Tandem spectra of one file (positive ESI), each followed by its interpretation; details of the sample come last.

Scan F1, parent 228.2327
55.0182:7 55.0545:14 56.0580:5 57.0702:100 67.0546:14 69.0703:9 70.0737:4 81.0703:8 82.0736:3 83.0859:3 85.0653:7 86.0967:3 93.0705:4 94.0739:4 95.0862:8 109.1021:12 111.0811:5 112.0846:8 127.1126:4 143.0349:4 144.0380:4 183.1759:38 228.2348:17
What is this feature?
Ion formula C14H30NO+; adduct and structure open. RT 408 s.
Assigned peaks: 55.0182 C3H3O+ (C11H27N lost) | 55.0545 C4H7+ (C10H23NO lost) | 57.0702 C4H9+ (C10H21NO lost) | 67.0546 C5H7+ (C9H23NO lost) | 69.0703 C5H9+ (C9H21NO lost) | 81.0703 C6H9+ (C8H21NO lost) | 85.0653 C5H9O+ (C9H21N lost) | 95.0862 C7H11+ (C7H19NO lost) | 109.1021 C8H13+ (C6H17NO lost) | 111.0811 C7H11O+ (C7H19N lost) | 127.1126 C8H15O+ (C6H15N lost)

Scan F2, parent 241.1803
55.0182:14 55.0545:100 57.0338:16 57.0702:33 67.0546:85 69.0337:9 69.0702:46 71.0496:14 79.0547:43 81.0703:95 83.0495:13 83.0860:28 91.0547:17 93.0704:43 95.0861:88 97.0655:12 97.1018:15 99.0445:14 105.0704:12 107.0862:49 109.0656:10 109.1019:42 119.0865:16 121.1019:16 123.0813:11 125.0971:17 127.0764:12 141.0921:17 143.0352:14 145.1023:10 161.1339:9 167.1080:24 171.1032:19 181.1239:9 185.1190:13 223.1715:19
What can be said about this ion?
Ion formula C14H25O3+; adduct and structure open. RT 411 s.
Assigned peaks: 55.0182 C3H3O+ (C11H22O2 lost) | 55.0545 C4H7+ (C10H18O3 lost) | 57.0338 C3H5O+ (C11H20O2 lost) | 57.0702 C4H9+ (C10H16O3 lost) | 67.0546 C5H7+ (C9H18O3 lost) | 69.0337 C4H5O+ (C10H20O2 lost) | 69.0702 C5H9+ (C9H16O3 lost) | 71.0496 C4H7O+ (C10H18O2 lost) | 79.0547 C6H7+ (C8H18O3 lost) | 81.0703 C6H9+ (C8H16O3 lost) | 83.0495 C5H7O+ (C9H18O2 lost) | 83.0860 C6H11+ (C8H14O3 lost) | 91.0547 C7H7+ (C7H18O3 lost) | 93.0704 C7H9+ (C7H16O3 lost) | 95.0861 C7H11+ (C7H14O3 lost) | 97.0655 C6H9O+ (C8H16O2 lost) | 97.1018 C7H13+ (C7H12O3 lost) | 99.0445 C5H7O2+ (C9H18O lost) | 105.0704 C8H9+ (C6H16O3 lost) | 107.0862 C8H11+ (C6H14O3 lost) | 109.0656 C7H9O+ (C7H16O2 lost) | 109.1019 C8H13+ (C6H12O3 lost) | 121.1019 C9H13+ (C5H12O3 lost) | 123.0813 C8H11O+ (C6H14O2 lost)

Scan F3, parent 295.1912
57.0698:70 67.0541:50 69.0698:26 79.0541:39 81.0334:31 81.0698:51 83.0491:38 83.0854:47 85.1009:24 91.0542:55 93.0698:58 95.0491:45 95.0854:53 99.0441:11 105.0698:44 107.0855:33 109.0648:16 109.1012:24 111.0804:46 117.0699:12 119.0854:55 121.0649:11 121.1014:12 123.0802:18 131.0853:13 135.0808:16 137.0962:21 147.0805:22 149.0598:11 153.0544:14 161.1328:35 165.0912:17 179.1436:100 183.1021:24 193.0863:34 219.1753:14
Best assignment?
Formula C17H26O4 ([M+H]+), rings plus double bonds: 5. No structure assigned. RT 414 s.
Assigned peaks: 57.0698 C4H9+ | 67.0541 C5H7+ | 69.0698 C5H9+ | 79.0541 C6H7+ | 81.0334 C5H5O+ | 81.0698 C6H9+ | 83.0491 C5H7O+ | 83.0854 C6H11+ | 85.1009 C6H13+ | 91.0542 C7H7+ | 93.0698 C7H9+ | 95.0491 C6H7O+ | 95.0854 C7H11+ | 99.0441 C5H7O2+ (C12H20O2 lost) | 105.0698 C8H9+ (C9H18O4 lost) | 107.0855 C8H11+ (C9H16O4 lost) | 109.0648 C7H9O+ (C10H18O3 lost) | 109.1012 C8H13+ (C9H14O4 lost) | 111.0804 C7H11O+ (C10H16O3 lost) | 117.0699 C9H9+ (C8H18O4 lost) | 119.0854 C9H11+ (C8H16O4 lost) | 121.0649 C8H9O+ (C9H18O3 lost) | 121.1014 C9H13+ (C8H14O4 lost) | 123.0802 C8H11O+ (C9H16O3 lost) | 131.0853 C10H11+ (C7H16O4 lost) | 135.0808 C9H11O+ (C8H16O3 lost) | 137.0962 C9H13O+ (C8H14O3 lost) | 147.0805 C10H11O+ (C7H16O3 lost) | 149.0598 C9H9O2+ (C8H18O2 lost) | 153.0544 C8H9O3+ (C9H18O lost) | 161.1328 C12H17+ (C5H10O4 lost) | 165.0912 C10H13O2+ (C7H14O2 lost) | 179.1436 C12H19O+ (C5H8O3 lost) | 183.1021 C10H15O3+ (C7H12O lost) | 193.0863 C11H13O3+ (C6H14O lost)

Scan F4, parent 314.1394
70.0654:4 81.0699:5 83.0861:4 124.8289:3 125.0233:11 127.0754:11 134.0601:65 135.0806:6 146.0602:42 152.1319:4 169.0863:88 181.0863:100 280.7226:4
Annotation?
Likely formula C18H19NO4 ([M+H]+, ion C18H20NO4+). RT 414 s.
Assigned peaks: 81.0699 C6H9+ | 83.0861 C6H11+ | 125.0233 C6H5O3+ (C12H15NO lost) | 127.0754 C7H11O2+ (C11H9NO2 lost) | 134.0601 C8H8NO+ (C10H12O3 lost) | 135.0806 C9H11O+ (C9H9NO3 lost) | 146.0602 C9H8NO+ (C9H12O3 lost) | 169.0863 C9H13O3+ (C9H7NO lost) | 181.0863 C10H13O3+ (C8H7NO lost)

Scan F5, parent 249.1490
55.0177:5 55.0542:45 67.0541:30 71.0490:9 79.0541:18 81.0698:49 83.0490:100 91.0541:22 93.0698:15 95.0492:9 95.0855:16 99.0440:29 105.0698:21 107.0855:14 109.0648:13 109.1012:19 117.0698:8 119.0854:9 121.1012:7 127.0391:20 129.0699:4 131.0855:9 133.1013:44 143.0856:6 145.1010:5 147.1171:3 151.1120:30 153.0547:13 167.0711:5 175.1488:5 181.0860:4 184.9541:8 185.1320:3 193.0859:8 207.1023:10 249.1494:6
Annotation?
Ion formula C15H21O3+; adduct and structure open. RT 416 s.
Assigned peaks: 55.0177 C3H3O+ (C12H18O2 lost) | 55.0542 C4H7+ (C11H14O3 lost) | 67.0541 C5H7+ (C10H14O3 lost) | 71.0490 C4H7O+ (C11H14O2 lost) | 79.0541 C6H7+ (C9H14O3 lost) | 81.0698 C6H9+ (C9H12O3 lost) | 83.0490 C5H7O+ (C10H14O2 lost) | 91.0541 C7H7+ (C8H14O3 lost) | 93.0698 C7H9+ (C8H12O3 lost) | 95.0492 C6H7O+ (C9H14O2 lost) | 95.0855 C7H11+ (C8H10O3 lost) | 99.0440 C5H7O2+ (C10H14O lost) | 105.0698 C8H9+ (C7H12O3 lost) | 107.0855 C8H11+ (C7H10O3 lost) | 109.0648 C7H9O+ (C8H12O2 lost) | 109.1012 C8H13+ (C7H8O3 lost) | 117.0698 C9H9+ (C6H12O3 lost) | 119.0854 C9H11+ (C6H10O3 lost) | 121.1012 C9H13+ (C6H8O3 lost) | 127.0391 C6H7O3+ (C9H14 lost) | 129.0699 C10H9+ (C5H12O3 lost) | 131.0855 C10H11+ (C5H10O3 lost) | 133.1013 C10H13+ (C5H8O3 lost) | 143.0856 C11H11+ (C4H10O3 lost) | 145.1010 C11H13+ (C4H8O3 lost) | 151.1120 C10H15O+ (C5H6O2 lost) | 153.0547 C8H9O3+ (C7H12 lost) | 167.0711 C9H11O3+ (C6H10 lost) | 175.1488 C13H19+ (C2H2O3 lost) | 181.0860 C10H13O3+ (C5H8 lost) | 193.0859 C11H13O3+ (C4H8 lost) | 207.1023 C12H15O3+ (C3H6 lost) | 249.1494 C15H21O3+ (precursor)

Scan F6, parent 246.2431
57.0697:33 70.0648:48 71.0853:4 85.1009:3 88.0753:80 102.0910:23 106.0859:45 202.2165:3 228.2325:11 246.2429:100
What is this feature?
Ion formula C14H32NO2+; adduct and structure open. RT 417 s.
Assigned peaks: 57.0697 C4H9+ (C10H23NO2 lost) | 71.0853 C5H11+ (C9H21NO2 lost) | 228.2325 C14H30NO+ (H2O lost) | 246.2429 C14H32NO2+ (precursor)

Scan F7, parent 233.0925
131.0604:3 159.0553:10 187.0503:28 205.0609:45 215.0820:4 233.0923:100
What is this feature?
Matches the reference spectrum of nalidixic acid. Formula C12H12N2O3, ion [M+H]+, structure CCn1cc(C(=O)O)c(=O)c2ccc(C)nc21. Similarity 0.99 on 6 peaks. RT 417 s.
Assigned peaks: 131.0604 C8H7N2+ (C4H6O3 lost) | 159.0553 C9H7N2O+ (C3H6O2 lost) | 187.0503 C10H7N2O2+ (C2H6O lost) | 205.0609 C10H9N2O3+ (C2H4 lost) | 215.0820 C12H11N2O2+ (H2O lost) | 233.0923 C12H13N2O3+ (precursor)

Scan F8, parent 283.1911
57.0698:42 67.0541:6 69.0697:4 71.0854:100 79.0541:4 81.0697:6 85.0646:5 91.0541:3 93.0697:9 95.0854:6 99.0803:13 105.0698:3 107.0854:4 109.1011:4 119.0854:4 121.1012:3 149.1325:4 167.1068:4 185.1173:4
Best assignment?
Ion formula C16H27O4+; adduct and structure open. RT 417 s.
Assigned peaks: 57.0698 C4H9+ | 67.0541 C5H7+ | 69.0697 C5H9+ | 71.0854 C5H11+ | 79.0541 C6H7+ | 81.0697 C6H9+ | 85.0646 C5H9O+ (C11H18O3 lost) | 93.0697 C7H9+ (C9H18O4 lost) | 95.0854 C7H11+ (C9H16O4 lost) | 99.0803 C6H11O+ (C10H16O3 lost) | 107.0854 C8H11+ (C8H16O4 lost) | 185.1173 C10H17O3+ (C6H10O lost)

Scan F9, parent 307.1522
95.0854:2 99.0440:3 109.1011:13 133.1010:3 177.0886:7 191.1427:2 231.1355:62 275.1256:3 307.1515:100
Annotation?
Likely formula C15H24O5 ([M+Na]+, ion C15H24NaO5+). RT 422 s.
Assigned peaks: 99.0440 C5H7O2+ | 109.1011 C8H13+ (C7H11NaO5 lost) | 133.1010 C10H13+ (C5H11NaO5 lost) | 177.0886 C9H14NaO2+ (C6H10O3 lost) | 231.1355 C13H20NaO2+ (C2H4O3 lost) | 275.1256 C14H20NaO4+ (CH4O lost) | 307.1515 C15H24NaO5+ (precursor)

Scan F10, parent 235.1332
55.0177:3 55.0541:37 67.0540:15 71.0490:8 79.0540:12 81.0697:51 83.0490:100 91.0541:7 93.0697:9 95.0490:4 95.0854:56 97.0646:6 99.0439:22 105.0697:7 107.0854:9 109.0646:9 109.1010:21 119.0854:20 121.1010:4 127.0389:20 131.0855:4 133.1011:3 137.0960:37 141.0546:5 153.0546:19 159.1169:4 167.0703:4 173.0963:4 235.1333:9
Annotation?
Ion formula C14H19O3+; adduct and structure open. RT 423 s.
Assigned peaks: 55.0541 C4H7+ (C10H12O3 lost) | 67.0540 C5H7+ (C9H12O3 lost) | 71.0490 C4H7O+ (C10H12O2 lost) | 79.0540 C6H7+ (C8H12O3 lost) | 81.0697 C6H9+ (C8H10O3 lost) | 83.0490 C5H7O+ (C9H12O2 lost) | 91.0541 C7H7+ (C7H12O3 lost) | 93.0697 C7H9+ (C7H10O3 lost) | 95.0854 C7H11+ (C7H8O3 lost) | 97.0646 C6H9O+ (C8H10O2 lost) | 99.0439 C5H7O2+ (C9H12O lost) | 105.0697 C8H9+ (C6H10O3 lost) | 107.0854 C8H11+ (C6H8O3 lost) | 109.0646 C7H9O+ (C7H10O2 lost) | 109.1010 C8H13+ (C6H6O3 lost) | 119.0854 C9H11+ (C5H8O3 lost) | 127.0389 C6H7O3+ (C8H12 lost) | 137.0960 C9H13O+ (C5H6O2 lost) | 141.0546 C7H9O3+ (C7H10 lost) | 153.0546 C8H9O3+ (C6H10 lost) | 159.1169 C12H15+ (C2H4O3 lost) | 167.0703 C9H11O3+ (C5H8 lost) | 235.1333 C14H19O3+ (precursor)

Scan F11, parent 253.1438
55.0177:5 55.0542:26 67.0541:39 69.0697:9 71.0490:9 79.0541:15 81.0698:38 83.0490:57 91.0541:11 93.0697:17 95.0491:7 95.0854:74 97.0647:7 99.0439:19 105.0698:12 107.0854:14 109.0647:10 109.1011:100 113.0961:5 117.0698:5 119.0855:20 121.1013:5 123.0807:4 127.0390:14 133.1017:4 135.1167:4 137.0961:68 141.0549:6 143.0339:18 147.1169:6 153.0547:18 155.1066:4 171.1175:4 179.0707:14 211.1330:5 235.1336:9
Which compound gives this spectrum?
Likely formula C14H20O4 ([M+H]+, ion C14H21O4+). RT 423 s.
Assigned peaks: 55.0177 C3H3O+ (C11H18O3 lost) | 55.0542 C4H7+ (C10H14O4 lost) | 67.0541 C5H7+ (C9H14O4 lost) | 69.0697 C5H9+ (C9H12O4 lost) | 71.0490 C4H7O+ (C10H14O3 lost) | 79.0541 C6H7+ (C8H14O4 lost) | 81.0698 C6H9+ (C8H12O4 lost) | 83.0490 C5H7O+ (C9H14O3 lost) | 91.0541 C7H7+ (C7H14O4 lost) | 93.0697 C7H9+ (C7H12O4 lost) | 95.0491 C6H7O+ (C8H14O3 lost) | 95.0854 C7H11+ (C7H10O4 lost) | 97.0647 C6H9O+ (C8H12O3 lost) | 99.0439 C5H7O2+ (C9H14O2 lost) | 105.0698 C8H9+ (C6H12O4 lost) | 107.0854 C8H11+ (C6H10O4 lost) | 109.0647 C7H9O+ (C7H12O3 lost) | 109.1011 C8H13+ (C6H8O4 lost) | 113.0961 C7H13O+ (C7H8O3 lost) | 117.0698 C9H9+ (C5H12O4 lost) | 119.0855 C9H11+ (C5H10O4 lost) | 121.1013 C9H13+ (C5H8O4 lost) | 127.0390 C6H7O3+ (C8H14O lost) | 135.1167 C10H15+ (C4H6O4 lost) | 137.0961 C9H13O+ (C5H8O3 lost) | 141.0549 C7H9O3+ (C7H12O lost) | 143.0339 C6H7O4+ (C8H14 lost) | 147.1169 C11H15+ (C3H6O4 lost) | 153.0547 C8H9O3+ (C6H12O lost) | 179.0707 C10H11O3+ (C4H10O lost) | 211.1330 C12H19O3+ (C2H2O lost) | 235.1336 C14H19O3+ (H2O lost)

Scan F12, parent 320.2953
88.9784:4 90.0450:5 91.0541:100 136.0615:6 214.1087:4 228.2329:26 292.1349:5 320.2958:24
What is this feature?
Ion formula C21H38NO+; adduct and structure open. RT 426 s.
Candidates, with the chance of each: benzyl-(2-hydroxydodecyl)-dimethylazanium, CCCCCCCCCCC(O)C[N+](C)(C)Cc1ccccc1 as [M]+ (30%) | N-benzyl-N-methyltridecan-1-amine oxide, CCCCCCCCCCCCC[N+](C)([O-])Cc1ccccc1 as [M+H]+ (5%) | not listed (65%)
Assigned peaks: 91.0541 C7H7+ | 228.2329 C14H30NO+ (C7H8 lost) | 320.2958 C21H38NO+ (precursor)

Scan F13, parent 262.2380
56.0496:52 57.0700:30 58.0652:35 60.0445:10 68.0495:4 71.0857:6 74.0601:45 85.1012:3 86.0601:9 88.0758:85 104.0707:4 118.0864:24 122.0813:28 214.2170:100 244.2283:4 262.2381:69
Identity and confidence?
Ion formula C14H32NO3+; adduct and structure open. RT 426 s.
Assigned peaks: 56.0496 C3H6N+ | 57.0700 C4H9+ | 58.0652 C3H8N+ | 60.0445 C2H6NO+ | 68.0495 C4H6N+ (C10H26O3 lost) | 71.0857 C5H11+ (C9H21NO3 lost) | 74.0601 C3H8NO+ (C11H24O2 lost) | 86.0601 C4H8NO+ (C10H24O2 lost) | 88.0758 C4H10NO+ (C10H22O2 lost) | 118.0864 C5H12NO2+ (C9H20O lost) | 122.0813 C4H12NO3+ (C10H20 lost) | 214.2170 C13H28NO+ (CH4O2 lost) | 262.2381 C14H32NO3+ (precursor)

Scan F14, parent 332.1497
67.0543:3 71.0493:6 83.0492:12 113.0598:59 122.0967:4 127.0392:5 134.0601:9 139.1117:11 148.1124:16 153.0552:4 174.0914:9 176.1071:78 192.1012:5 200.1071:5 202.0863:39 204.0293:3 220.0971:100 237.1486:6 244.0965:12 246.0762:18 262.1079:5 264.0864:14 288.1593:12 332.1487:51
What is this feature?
Ion formula C18H22NO5+; adduct and structure open. RT 427 s.
Assigned peaks: 71.0493 C4H7O+ | 83.0492 C5H7O+ | 113.0598 C6H9O2+ | 127.0392 C6H7O3+ | 134.0601 C8H8NO+ (C10H14O4 lost) | 139.1117 C9H15O+ (C9H7NO4 lost) | 148.1124 C10H14N+ (C8H8O5 lost) | 174.0914 C11H12NO+ (C7H10O4 lost) | 176.1071 C11H14NO+ (C7H8O4 lost) | 192.1012 C11H14NO2+ (C7H8O3 lost) | 200.1071 C13H14NO+ (C5H8O4 lost) | 202.0863 C12H12NO2+ (C6H10O3 lost) | 220.0971 C12H14NO3+ (C6H8O2 lost) | 244.0965 C14H14NO3+ (C4H8O2 lost) | 246.0762 C13H12NO4+ (C5H10O lost) | 262.1079 C14H16NO4+ (C4H6O lost) | 264.0864 C13H14NO5+ (C5H8 lost) | 288.1593 C17H22NO3+ (CO2 lost) | 332.1487 C18H22NO5+ (precursor)

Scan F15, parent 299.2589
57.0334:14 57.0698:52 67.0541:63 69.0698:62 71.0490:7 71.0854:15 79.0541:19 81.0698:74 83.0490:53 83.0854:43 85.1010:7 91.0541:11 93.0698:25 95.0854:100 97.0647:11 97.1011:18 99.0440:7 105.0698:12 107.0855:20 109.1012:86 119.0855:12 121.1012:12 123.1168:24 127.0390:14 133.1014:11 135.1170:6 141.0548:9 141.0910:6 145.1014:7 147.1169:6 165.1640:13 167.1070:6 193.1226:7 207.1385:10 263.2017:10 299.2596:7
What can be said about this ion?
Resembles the [M+H]+ spectrum of FA 18:2 (m/z 281.2475); the precursor differs by +H2O. That gives C18H35O3+. Likely change: water added: a hydrated form, or a less dehydrated ion of the same compound. The formula is firmer than the structure. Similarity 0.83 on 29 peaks. RT 429 s.
Assigned peaks: 57.0698 C4H9+ | 67.0541 C5H7+ | 69.0698 C5H9+ | 71.0490 C4H7O+ | 71.0854 C5H11+ | 79.0541 C6H7+ | 81.0698 C6H9+ | 83.0490 C5H7O+ | 83.0854 C6H11+ | 91.0541 C7H7+ | 93.0698 C7H9+ | 95.0854 C7H11+ | 97.0647 C6H9O+ | 97.1011 C7H13+ | 105.0698 C8H9+ (C10H26O3 lost) | 107.0855 C8H11+ (C10H24O3 lost) | 109.1012 C8H13+ (C10H22O3 lost) | 119.0855 C9H11+ (C9H24O3 lost) | 121.1012 C9H13+ (C9H22O3 lost) | 123.1168 C9H15+ (C9H20O3 lost) | 133.1014 C10H13+ (C8H22O3 lost) | 135.1170 C10H15+ (C8H20O3 lost) | 141.0910 C8H13O2+ (C10H22O lost) | 145.1014 C11H13+ (C7H22O3 lost) | 147.1169 C11H15+ (C7H20O3 lost) | 299.2596 C18H35O3+ (precursor)

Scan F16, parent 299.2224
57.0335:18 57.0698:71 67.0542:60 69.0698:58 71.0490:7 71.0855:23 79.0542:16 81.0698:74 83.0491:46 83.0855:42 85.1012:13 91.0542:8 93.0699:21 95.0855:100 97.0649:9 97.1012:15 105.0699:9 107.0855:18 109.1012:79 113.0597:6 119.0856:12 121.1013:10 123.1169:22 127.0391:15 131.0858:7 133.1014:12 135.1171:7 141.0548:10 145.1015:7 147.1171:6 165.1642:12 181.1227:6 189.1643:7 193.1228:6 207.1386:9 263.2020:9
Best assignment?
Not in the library, but it fragments like FA 18:2;O offset by +1.9793 = +O -CH2. Ion C17H31O4+, neutral C17H30O4. The formula is firmer than the structure. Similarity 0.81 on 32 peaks. RT 431 s.
Assigned peaks: 57.0335 C3H5O+ | 57.0698 C4H9+ | 67.0542 C5H7+ | 69.0698 C5H9+ | 71.0490 C4H7O+ | 71.0855 C5H11+ | 79.0542 C6H7+ | 81.0698 C6H9+ | 83.0491 C5H7O+ | 83.0855 C6H11+ | 85.1012 C6H13+ | 91.0542 C7H7+ | 93.0699 C7H9+ | 95.0855 C7H11+ | 97.0649 C6H9O+ | 97.1012 C7H13+ | 105.0699 C8H9+ (C9H22O4 lost) | 107.0855 C8H11+ (C9H20O4 lost) | 109.1012 C8H13+ (C9H18O4 lost) | 113.0597 C6H9O2+ (C11H22O2 lost) | 119.0856 C9H11+ (C8H20O4 lost) | 121.1013 C9H13+ (C8H18O4 lost) | 123.1169 C9H15+ (C8H16O4 lost) | 131.0858 C10H11+ (C7H20O4 lost) | 133.1014 C10H13+ (C7H18O4 lost) | 135.1171 C10H15+ (C7H16O4 lost) | 145.1015 C11H13+ (C6H18O4 lost) | 147.1171 C11H15+ (C6H16O4 lost)

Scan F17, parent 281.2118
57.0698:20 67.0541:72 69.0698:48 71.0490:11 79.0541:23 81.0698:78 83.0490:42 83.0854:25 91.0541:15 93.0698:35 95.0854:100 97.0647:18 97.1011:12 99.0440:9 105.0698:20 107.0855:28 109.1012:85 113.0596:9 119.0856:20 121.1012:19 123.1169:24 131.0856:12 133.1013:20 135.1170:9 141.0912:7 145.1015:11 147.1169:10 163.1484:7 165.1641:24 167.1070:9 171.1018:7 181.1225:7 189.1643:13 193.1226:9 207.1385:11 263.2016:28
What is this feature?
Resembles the [M+H-H2O]+ spectrum of FA 18:2;O (m/z 279.2319); the precursor differs by +O -CH2. Ion formula C17H29O3+. The link is tentative. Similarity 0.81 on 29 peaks. RT 431 s.
Assigned peaks: 57.0698 C4H9+ | 67.0541 C5H7+ | 69.0698 C5H9+ | 71.0490 C4H7O+ | 79.0541 C6H7+ | 81.0698 C6H9+ | 83.0490 C5H7O+ (C12H22O2 lost) | 83.0854 C6H11+ (C11H18O3 lost) | 91.0541 C7H7+ (C10H22O3 lost) | 93.0698 C7H9+ (C10H20O3 lost) | 95.0854 C7H11+ (C10H18O3 lost) | 97.0647 C6H9O+ (C11H20O2 lost) | 97.1011 C7H13+ (C10H16O3 lost) | 99.0440 C5H7O2+ (C12H22O lost) | 105.0698 C8H9+ (C9H20O3 lost) | 107.0855 C8H11+ (C9H18O3 lost) | 109.1012 C8H13+ (C9H16O3 lost) | 113.0596 C6H9O2+ (C11H20O lost) | 119.0856 C9H11+ (C8H18O3 lost) | 121.1012 C9H13+ (C8H16O3 lost) | 123.1169 C9H15+ (C8H14O3 lost) | 131.0856 C10H11+ (C7H18O3 lost) | 133.1013 C10H13+ (C7H16O3 lost) | 135.1170 C10H15+ (C7H14O3 lost) | 145.1015 C11H13+ (C6H16O3 lost) | 147.1169 C11H15+ (C6H14O3 lost) | 163.1484 C12H19+ (C5H10O3 lost)

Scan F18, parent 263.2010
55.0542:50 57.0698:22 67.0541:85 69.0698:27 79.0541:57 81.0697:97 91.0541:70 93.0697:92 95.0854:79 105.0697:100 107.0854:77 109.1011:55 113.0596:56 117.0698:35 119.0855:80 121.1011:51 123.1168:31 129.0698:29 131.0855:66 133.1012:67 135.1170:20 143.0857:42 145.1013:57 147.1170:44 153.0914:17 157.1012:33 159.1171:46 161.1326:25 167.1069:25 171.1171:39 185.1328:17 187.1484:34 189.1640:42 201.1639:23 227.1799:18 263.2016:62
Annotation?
Ion formula C17H27O2+; adduct and structure open. May be an in-source fragment of F17. RT 431 s.
Assigned peaks: 55.0542 C4H7+ | 57.0698 C4H9+ | 67.0541 C5H7+ (C12H20O2 lost) | 69.0698 C5H9+ (C12H18O2 lost) | 79.0541 C6H7+ (C11H20O2 lost) | 81.0697 C6H9+ (C11H18O2 lost) | 91.0541 C7H7+ (C10H20O2 lost) | 93.0697 C7H9+ (C10H18O2 lost) | 95.0854 C7H11+ (C10H16O2 lost) | 105.0697 C8H9+ (C9H18O2 lost) | 107.0854 C8H11+ (C9H16O2 lost) | 109.1011 C8H13+ (C9H14O2 lost) | 113.0596 C6H9O2+ (C11H18 lost) | 117.0698 C9H9+ (C8H18O2 lost) | 119.0855 C9H11+ (C8H16O2 lost) | 121.1011 C9H13+ (C8H14O2 lost) | 123.1168 C9H15+ (C8H12O2 lost) | 129.0698 C10H9+ (C7H18O2 lost) | 131.0855 C10H11+ (C7H16O2 lost) | 133.1012 C10H13+ (C7H14O2 lost) | 135.1170 C10H15+ (C7H12O2 lost) | 143.0857 C11H11+ (C6H16O2 lost) | 145.1013 C11H13+ (C6H14O2 lost) | 147.1170 C11H15+ (C6H12O2 lost) | 153.0914 C9H13O2+ (C8H14 lost) | 159.1171 C12H15+ (C5H12O2 lost) | 161.1326 C12H17+ (C5H10O2 lost) | 167.1069 C10H15O2+ (C7H12 lost) | 185.1328 C14H17+ (C3H10O2 lost) | 187.1484 C14H19+ (C3H8O2 lost) | 189.1640 C14H21+ (C3H6O2 lost) | 201.1639 C15H21+ (C2H6O2 lost) | 227.1799 C17H23+ (2 H2O lost) | 263.2016 C17H27O2+ (precursor)

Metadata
Species: Streptomyces coelicolor
Instrument: Orbitrap ID-X
Method: Orbitrap ID-X LC-MS/MS
Extract: ethyl acetate
Dataset: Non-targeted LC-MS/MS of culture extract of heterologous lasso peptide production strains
